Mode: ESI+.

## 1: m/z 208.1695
60.0450/19 (C2H6NO+)
81.0704/9 (C6H9+)
93.0703/100 (C7H9+)
94.0736/8
107.0858/27 (C8H11+)
121.1013/17
123.1169/6
133.1011/11
149.0962/7 (C10H13O+ (C3H9N lost))
149.1324/39
151.1116/21 (C10H15O+ (C3H7N lost))
168.1382/10 (C10H18NO+ (C3H4 lost))
184.9694/7
208.1694/18 (C13H22NO+ precursor)
Interpretation: Likely formula C13H21NO ([M+H]+, ion C13H22NO+). Confidence 0.72. It comes off at 186 s.

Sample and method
Source given for the study: environmental samples
Mass spectrometer: Q Exactive HF
Study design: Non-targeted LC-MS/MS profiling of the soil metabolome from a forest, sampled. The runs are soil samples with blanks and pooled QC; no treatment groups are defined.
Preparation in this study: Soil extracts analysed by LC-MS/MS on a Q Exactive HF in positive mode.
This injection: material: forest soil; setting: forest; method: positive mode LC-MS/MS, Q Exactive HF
Title: Tuebingen Forest Soil Meta-Metabolome
